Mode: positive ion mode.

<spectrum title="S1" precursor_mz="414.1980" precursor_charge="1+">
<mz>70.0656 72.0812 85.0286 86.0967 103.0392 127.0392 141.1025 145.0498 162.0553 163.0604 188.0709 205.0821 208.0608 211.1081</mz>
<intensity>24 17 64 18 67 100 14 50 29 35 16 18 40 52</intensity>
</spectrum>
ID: Composition C16H32NO11+; not identified further. Confidence 0.99. tR 1.8 min.
Peak formulas, by exact mass: 85.0286 C4H5O2+ | 103.0392 C4H7O3+ | 127.0392 C6H7O3+ | 145.0498 C6H9O4+ | 162.0553 C9H8NO2+ | 163.0604 C6H11O5+ | 188.0709 C11H10NO2+ | 208.0608 C10H10NO4+

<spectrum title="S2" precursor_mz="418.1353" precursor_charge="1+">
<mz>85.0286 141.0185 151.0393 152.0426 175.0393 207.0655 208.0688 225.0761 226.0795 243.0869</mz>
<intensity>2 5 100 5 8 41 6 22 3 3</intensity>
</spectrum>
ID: Formula only (level 4): C17H20O11, [M+NH4]+. tR 2.0 min.
Peak formulas, by exact mass: 141.0185 C6H5O4+ | 151.0393 C8H7O3+ | 175.0393 C10H7O3+ | 207.0655 C11H11O4+ | 225.0761 C11H13O5+

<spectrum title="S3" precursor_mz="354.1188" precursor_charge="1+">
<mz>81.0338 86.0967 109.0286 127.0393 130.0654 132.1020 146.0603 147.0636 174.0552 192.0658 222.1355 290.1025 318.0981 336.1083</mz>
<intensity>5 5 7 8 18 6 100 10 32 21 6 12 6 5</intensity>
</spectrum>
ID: Composition C16H20NO8+; not identified further. Confidence 1.00. tR 1.9 min.
Peak formulas, by exact mass: 81.0338 C5H5O+ | 86.0967 C5H12N+ | 109.0286 C6H5O2+ | 127.0393 C6H7O3+ | 130.0654 C9H8N+ | 132.1020 C6H14NO2+ | 146.0603 C9H8NO+ | 174.0552 C10H8NO2+ | 192.0658 C10H10NO3+ | 290.1025 C15H16NO5+ (loss of CH2O2 + H2O) | 318.0981 C16H16NO6+ (loss of 2 H2O) | 336.1083 C16H18NO7+ (loss of H2O)

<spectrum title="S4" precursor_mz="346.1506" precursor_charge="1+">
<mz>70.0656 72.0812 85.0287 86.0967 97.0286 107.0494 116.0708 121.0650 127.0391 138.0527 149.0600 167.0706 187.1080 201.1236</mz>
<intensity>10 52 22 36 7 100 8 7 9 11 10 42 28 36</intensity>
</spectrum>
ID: Composition C15H24NO8+; not identified further. Confidence 0.99. tR 2.2 min.
Peak formulas, by exact mass: 85.0287 C4H5O2+ | 97.0286 C5H5O2+ | 107.0494 C7H7O+ | 121.0650 C8H9O+ | 127.0391 C6H7O3+ | 149.0600 C9H9O2+ | 167.0706 C9H11O3+

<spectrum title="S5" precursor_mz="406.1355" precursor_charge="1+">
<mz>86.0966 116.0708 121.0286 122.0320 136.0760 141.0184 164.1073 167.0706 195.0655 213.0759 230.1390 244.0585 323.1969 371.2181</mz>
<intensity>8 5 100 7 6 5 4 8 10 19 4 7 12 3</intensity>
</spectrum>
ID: Likely formula C16H20O11 ([M+NH4]+, ion C16H24NO11+). Class: Organooxygen compounds. Confidence 0.99. tR 1.8 min.
Peak formulas, by exact mass: 121.0286 C7H5O2+ | 141.0184 C6H5O4+ | 164.1073 C10H14NO+ | 167.0706 C9H11O3+ | 195.0655 C10H11O4+ | 213.0759 C10H13O5+

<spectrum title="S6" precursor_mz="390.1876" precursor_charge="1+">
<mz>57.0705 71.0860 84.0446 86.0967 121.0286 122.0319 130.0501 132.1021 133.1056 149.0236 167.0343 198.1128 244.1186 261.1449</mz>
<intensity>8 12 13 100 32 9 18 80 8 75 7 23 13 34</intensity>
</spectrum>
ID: Likely formula C16H27N3O8 ([M+H]+, ion C16H28N3O8+). Class: Carboxylic acids and derivatives. Confidence 0.97. tR 1.8 min.
Peak formulas, by exact mass: 57.0705 C4H9+ | 71.0860 C5H11+ | 84.0446 C4H6NO+ | 86.0967 C5H12N+ | 121.0286 C7H5O2+ | 130.0501 C5H8NO3+ | 132.1021 C6H14NO2+ | 149.0236 C8H5O3+ | 167.0343 C8H7O4+ | 198.1128 C10H16NO3+ | 244.1186 C11H18NO5+ | 261.1449 C11H21N2O5+
Candidates for C16H27N3O8 [M+H]+, with the chance of each: CC(C)CC(NC(=O)CCC(N)C(=O)O)C(=O)NC(CCC(=O)O)C(=O)O: 0.23 | CC(C)CC(NC(=O)CCC(NC(=O)CCC(N)C(=O)O)C(=O)O)C(=O)O (in silico): 0.16 | none of these: 0.61

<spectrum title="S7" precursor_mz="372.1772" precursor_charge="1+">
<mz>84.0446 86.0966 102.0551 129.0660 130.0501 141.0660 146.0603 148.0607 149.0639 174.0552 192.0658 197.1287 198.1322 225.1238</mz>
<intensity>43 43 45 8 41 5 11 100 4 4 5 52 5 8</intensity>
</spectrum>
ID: Likely formula C16H25N3O7 ([M+H]+, ion C16H26N3O7+). Class: Polypeptides. Confidence 0.93. tR 2.0 min.
Peak formulas, by exact mass: 84.0446 C4H6NO+ | 86.0966 C5H12N+ | 102.0551 C4H8NO2+ | 129.0660 C5H9N2O2+ | 130.0501 C5H8NO3+ | 141.0660 C6H9N2O2+ | 146.0603 C9H8NO+ | 148.0607 C5H10NO4+ | 192.0658 C10H10NO3+ | 197.1287 C10H17N2O2+ | 225.1238 C11H17N2O3+
Candidates, with the chance of each: CC(C)CC(NC(=O)C1CCC(=O)N1)C(=O)NC(CCC(=O)O)C(=O)O as [M+H]+ (in silico): 0.15 | Glu-Leu-Glu, CC(C)CC(NC(=O)C(N)CCC(=O)O)C(=O)NC(CCC(=O)O)C(=O)O as [M+H-H2O]+: 0.10 | none of these: 0.75

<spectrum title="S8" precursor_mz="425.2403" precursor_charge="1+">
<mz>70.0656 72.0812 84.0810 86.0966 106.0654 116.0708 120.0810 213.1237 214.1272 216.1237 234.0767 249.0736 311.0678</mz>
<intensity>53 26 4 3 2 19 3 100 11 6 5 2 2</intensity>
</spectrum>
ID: Composition C20H33N4O6+; not identified further. Class: Polypeptides. Confidence 0.99. tR 2.1 min.
Peak formulas, by exact mass: 70.0656 C4H8N+ | 72.0812 C4H10N+ | 116.0708 C5H10NO2+ | 213.1237 C10H17N2O3+ | 216.1237 C10H18NO4+ | 234.0767 C12H12NO4+

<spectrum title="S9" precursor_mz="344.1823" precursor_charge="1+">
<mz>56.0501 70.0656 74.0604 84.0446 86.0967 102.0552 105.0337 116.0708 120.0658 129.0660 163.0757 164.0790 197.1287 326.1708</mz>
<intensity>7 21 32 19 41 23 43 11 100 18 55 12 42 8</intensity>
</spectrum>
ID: Composition C15H26N3O6+; not identified further. Confidence 1.00. tR 1.8 min.
Peak formulas, by exact mass: 56.0501 C3H6N+ | 70.0656 C4H8N+ | 74.0604 C3H8NO+ | 84.0446 C4H6NO+ | 86.0967 C5H12N+ | 102.0552 C4H8NO2+ | 105.0337 C7H5O+ | 116.0708 C5H10NO2+ | 120.0658 C4H10NO3+ | 129.0660 C5H9N2O2+ | 163.0757 C10H11O2+ | 197.1287 C10H17N2O2+ | 326.1708 C15H24N3O5+ (loss of H2O)

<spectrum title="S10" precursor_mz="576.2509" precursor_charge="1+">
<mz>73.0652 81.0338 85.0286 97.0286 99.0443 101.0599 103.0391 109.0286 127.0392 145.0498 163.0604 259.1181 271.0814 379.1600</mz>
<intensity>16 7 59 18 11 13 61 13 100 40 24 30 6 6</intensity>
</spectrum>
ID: Likely formula C22H38O16 ([M+NH4]+, ion C22H42NO16+). Confidence 0.98. tR 1.9 min.
Peak formulas, by exact mass: 73.0652 C4H9O+ | 81.0338 C5H5O+ | 85.0286 C4H5O2+ | 97.0286 C5H5O2+ | 99.0443 C5H7O2+ | 101.0599 C5H9O2+ | 103.0391 C4H7O3+ | 109.0286 C6H5O2+ | 127.0392 C6H7O3+ | 145.0498 C6H9O4+ | 163.0604 C6H11O5+ | 259.1181 C12H19O6+ | 271.0814 C12H15O7+ | 379.1600 C16H27O10+

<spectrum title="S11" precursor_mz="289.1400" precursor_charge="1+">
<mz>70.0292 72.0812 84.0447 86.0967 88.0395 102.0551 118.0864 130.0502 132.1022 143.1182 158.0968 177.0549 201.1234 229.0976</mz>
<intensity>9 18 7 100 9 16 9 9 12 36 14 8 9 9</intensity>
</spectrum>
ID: Likely formula C12H20N2O6 ([M+H]+, ion C12H21N2O6+). Class: Carboxylic acids and derivatives. Confidence 0.99. tR 2.0 min.
Peak formulas, by exact mass: 70.0292 C3H4NO+ | 72.0812 C4H10N+ | 84.0447 C4H6NO+ | 86.0967 C5H12N+ | 88.0395 C3H6NO2+ | 102.0551 C4H8NO2+ | 118.0864 C5H12NO2+ | 130.0502 C5H8NO3+ | 132.1022 C6H14NO2+ | 143.1182 C7H15N2O+ | 158.0968 C11H12N+ | 177.0549 C10H9O3+ | 201.1234 C9H17N2O3+ (loss of C3H4O3)

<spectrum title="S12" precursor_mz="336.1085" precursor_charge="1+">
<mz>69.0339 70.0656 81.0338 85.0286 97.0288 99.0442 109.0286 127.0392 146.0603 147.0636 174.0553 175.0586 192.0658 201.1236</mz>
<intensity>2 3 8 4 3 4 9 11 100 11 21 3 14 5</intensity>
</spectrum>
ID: Composition C16H18NO7+; not identified further. Confidence 1.00. tR 1.8 min.
Peak formulas, by exact mass: 81.0338 C5H5O+ | 109.0286 C6H5O2+ | 127.0392 C6H7O3+ | 146.0603 C9H8NO+ | 174.0553 C10H8NO2+ | 192.0658 C10H10NO3+
Candidates for C16H19NO8 [M+H-H2O]+, with the chance of each: 2-oxindole-3-acetyl-glucose, O=C(CC1C(=O)Nc2ccccc21)OC1OC(CO)C(O)C(O)C1O: 0.08 | O=C(CC1C(=O)Nc2ccccc21)OCC1OC(O)C(O)C(O)C1O (in silico): 0.05 | none of these: 0.87

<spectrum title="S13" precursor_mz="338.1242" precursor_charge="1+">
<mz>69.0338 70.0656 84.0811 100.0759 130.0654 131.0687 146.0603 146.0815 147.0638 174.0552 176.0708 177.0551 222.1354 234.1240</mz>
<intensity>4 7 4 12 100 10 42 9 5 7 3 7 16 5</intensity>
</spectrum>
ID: Likely formula C16H19NO7 ([M+H]+, ion C16H20NO7+). Confidence 0.98. tR 1.9 min.
Peak formulas, by exact mass: 70.0656 C4H8N+ | 84.0811 C5H10N+ | 100.0759 C5H10NO+ | 130.0654 C9H8N+ | 146.0603 C9H8NO+ | 146.0815 C6H12NO3+ | 174.0552 C10H8NO2+ | 177.0551 C10H9O3+

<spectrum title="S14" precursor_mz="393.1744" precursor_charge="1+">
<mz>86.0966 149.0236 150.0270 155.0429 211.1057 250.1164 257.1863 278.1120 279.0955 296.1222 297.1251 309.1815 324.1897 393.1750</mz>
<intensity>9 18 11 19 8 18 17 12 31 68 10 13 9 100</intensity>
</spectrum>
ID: Likely formula C16H26N4O6 ([M+Na]+, ion C16H26N4NaO6+). Confidence 0.95. tR 1.9 min.
Peak formulas, by exact mass: 86.0966 C5H12N+ | 149.0236 C8H5O3+ | 150.0270 C4H5N3NaO2+ | 155.0429 C4H8N2NaO3+ | 211.1057 C8H16N2NaO3+ | 250.1164 C10H17N3NaO3+ | 257.1863 C13H25N2O3+ | 278.1120 C11H17N3NaO4+ | 279.0955 C11H16N2NaO5+ | 296.1222 C11H19N3NaO5+ (loss of C5H7NO) | 309.1815 C16H25N2O4+ (loss of HN2NaO2) | 393.1750 C16H26N4NaO6+ precursor

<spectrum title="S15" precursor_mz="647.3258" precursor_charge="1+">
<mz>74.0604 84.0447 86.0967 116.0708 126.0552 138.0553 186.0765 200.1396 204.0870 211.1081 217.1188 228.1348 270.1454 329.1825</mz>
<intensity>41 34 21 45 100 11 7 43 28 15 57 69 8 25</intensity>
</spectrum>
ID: Likely formula C27H46N6O12 ([M+H]+, ion C27H47N6O12+). Class: Carboxylic acids and derivatives. Confidence 1.00. tR 1.8 min.
Peak formulas, by exact mass: 74.0604 C3H8NO+ | 84.0447 C4H6NO+ | 86.0967 C5H12N+ | 116.0708 C5H10NO2+ | 126.0552 C6H8NO2+ | 138.0553 C7H8NO2+ | 186.0765 C8H12NO4+ | 200.1396 C9H18N3O2+ | 204.0870 C8H14NO5+ | 211.1081 C10H15N2O3+ | 217.1188 C9H17N2O4+ | 228.1348 C10H18N3O3+ | 270.1454 C12H20N3O4+ | 329.1825 C14H25N4O5+
Candidates for C27H46N6O12 [M+H]+, with the chance of each: CC(=O)NC1C(NC(=O)CC(N)C(=O)NC(CC(C)C)C(=O)NC(C(=O)N2CCCC2C(=O)O)C(C)O)OC(CO)C(O)C1O (in silico): 0.09 | CC(=O)NC1C(OC(C)C(NC(=O)C(CC(C)C)NC(=O)C(N)CC(N)=O)C(=O)N2CCCC2C(=O)O)OC(CO)C(O)C1O (in silico): 0.03 | none of these: 0.88

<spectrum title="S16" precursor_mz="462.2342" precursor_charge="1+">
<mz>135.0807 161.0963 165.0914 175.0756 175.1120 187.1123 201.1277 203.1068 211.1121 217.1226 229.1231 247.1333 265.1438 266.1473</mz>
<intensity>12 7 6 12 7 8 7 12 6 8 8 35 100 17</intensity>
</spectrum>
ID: Likely formula C21H32O10 ([M+NH4]+, ion C21H36NO10+). Class: Prenol lipids. Confidence 0.99. tR 1.8 min.
Peak formulas, by exact mass: 135.0807 C9H11O+ | 161.0963 C11H13O+ | 165.0914 C10H13O2+ | 175.0756 C11H11O2+ | 175.1120 C12H15O+ | 187.1123 C13H15O+ | 201.1277 C14H17O+ | 203.1068 C13H15O2+ | 211.1121 C15H15O+ | 217.1226 C14H17O2+ | 229.1231 C15H17O2+ | 247.1333 C15H19O3+ | 265.1438 C15H21O4+
Candidates for C21H32O10 [M+NH4]+, with the chance of each: dihydrophaseic acid 4-O-glucoside, CC(C=CC1(O)C2(C)COC1(C)CC(OC1OC(CO)C(O)C(O)C1O)C2)=CC(=O)O: 0.28 | CC1C2(OC3OC(CO)C(O)C(O)C3O)CC34CC(=O)OC3(CC(O)C4C)C1(C)CO2: 0.05 | none of these: 0.67

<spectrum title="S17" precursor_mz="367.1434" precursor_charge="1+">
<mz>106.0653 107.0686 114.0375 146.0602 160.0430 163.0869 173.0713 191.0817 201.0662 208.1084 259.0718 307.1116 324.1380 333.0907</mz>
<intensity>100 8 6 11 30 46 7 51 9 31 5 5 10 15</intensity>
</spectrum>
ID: Likely formula C16H22N4O4S ([M+H]+, ion C16H23N4O4S+). Confidence 0.96. tR 1.9 min.
Peak formulas, by exact mass: 106.0653 C7H8N+ | 114.0375 C5H8NS+ | 146.0602 C9H8NO+ | 160.0430 C6H10NO2S+ | 163.0869 C9H11N2O+ | 173.0713 C10H9N2O+ | 191.0817 C10H11N2O2+ | 208.1084 C10H14N3O2+ | 259.0718 C13H11N2O4+ | 307.1116 C15H19N2O3S+ (loss of CH4N2O) | 324.1380 C15H22N3O3S+ (loss of HNCO)

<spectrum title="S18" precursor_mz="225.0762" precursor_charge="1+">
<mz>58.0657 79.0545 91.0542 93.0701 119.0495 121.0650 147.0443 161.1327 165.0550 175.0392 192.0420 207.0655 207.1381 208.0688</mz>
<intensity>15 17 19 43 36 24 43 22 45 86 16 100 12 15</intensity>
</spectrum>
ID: Composition C11H13O5+; not identified further. Class: Cinnamic acids and derivatives. Confidence 1.00. tR 2.0 min.
Peak formulas, by exact mass: 79.0545 C6H7+ | 91.0542 C7H7+ | 93.0701 C7H9+ | 119.0495 C8H7O+ | 121.0650 C8H9O+ | 147.0443 C9H7O2+ (loss of C2H6O3) | 165.0550 C9H9O3+ (loss of C2H4O2) | 175.0392 C10H7O3+ (loss of CH6O2) | 192.0420 C10H8O4+• | 207.0655 C11H11O4+ (loss of H2O)

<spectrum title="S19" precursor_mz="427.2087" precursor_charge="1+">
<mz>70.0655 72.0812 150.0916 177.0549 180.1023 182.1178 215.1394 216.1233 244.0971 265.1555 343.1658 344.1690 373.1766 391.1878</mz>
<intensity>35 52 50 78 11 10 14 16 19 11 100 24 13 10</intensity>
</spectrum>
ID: Likely formula C20H30N2O8 ([M+H]+, ion C20H31N2O8+). Confidence 0.92. tR 1.9 min.
Peak formulas, by exact mass: 70.0655 C4H8N+ | 72.0812 C4H10N+ | 150.0916 C9H12NO+ | 177.0549 C10H9O3+ | 180.1023 C10H14NO2+ | 182.1178 C10H16NO2+ | 215.1394 C10H19N2O3+ | 216.1233 C10H18NO4+ | 265.1555 C14H21N2O3+ | 343.1658 C19H23N2O4+ (loss of CH8O4) | 373.1766 C20H25N2O5+ (loss of 3 H2O) | 391.1878 C20H27N2O6+ (loss of 2 H2O)
Candidates for C20H30N2O8 [M+H]+, with the chance of each: COc1cc(C=CC(=O)NCCCCNCC(=O)C(O)C(O)C(O)CO)ccc1O (in silico): 0.21 | none of these: 0.79

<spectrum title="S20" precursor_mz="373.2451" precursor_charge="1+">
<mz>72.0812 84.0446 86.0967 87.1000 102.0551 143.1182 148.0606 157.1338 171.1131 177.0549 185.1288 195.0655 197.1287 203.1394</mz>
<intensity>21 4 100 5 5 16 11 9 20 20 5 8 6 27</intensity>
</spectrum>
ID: Likely formula C17H32N4O5 ([M+H]+, ion C17H33N4O5+). Class: Polypeptides. Confidence 0.93. tR 1.9 min.
Peak formulas, by exact mass: 72.0812 C4H10N+ | 84.0446 C4H6NO+ | 86.0967 C5H12N+ | 102.0551 C4H8NO2+ | 143.1182 C7H15N2O+ | 148.0606 C5H10NO4+ | 157.1338 C8H17N2O+ | 171.1131 C8H15N2O2+ | 177.0549 C10H9O3+ | 185.1288 C9H17N2O2+ | 195.0655 C10H11O4+ | 197.1287 C10H17N2O2+ | 203.1394 C9H19N2O3+
Candidates for C17H32N4O5 [M+H]+, with the chance of each: CCC(C)C(NC(=O)C(C)NC(=O)C(N)C(C)C)C(=O)NC(C)C(=O)O: 0.09 | CCC(C)C(NC(=O)C(NC(=O)C(C)N)C(C)C)C(=O)NC(C)C(=O)O: 0.06 | CCC(C)C(NC(=O)CN)C(=O)NC(CC(C)C)C(=O)NC(C)C(=O)O: 0.05 | none of these: 0.80

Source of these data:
Organism or sample type: Mus musculus
Instrument: Q Exactive
Material: feces
Method: C18 positive mode DDA Q Exactive
Dataset: Maternal Infant Mouse Antibiotics
Repository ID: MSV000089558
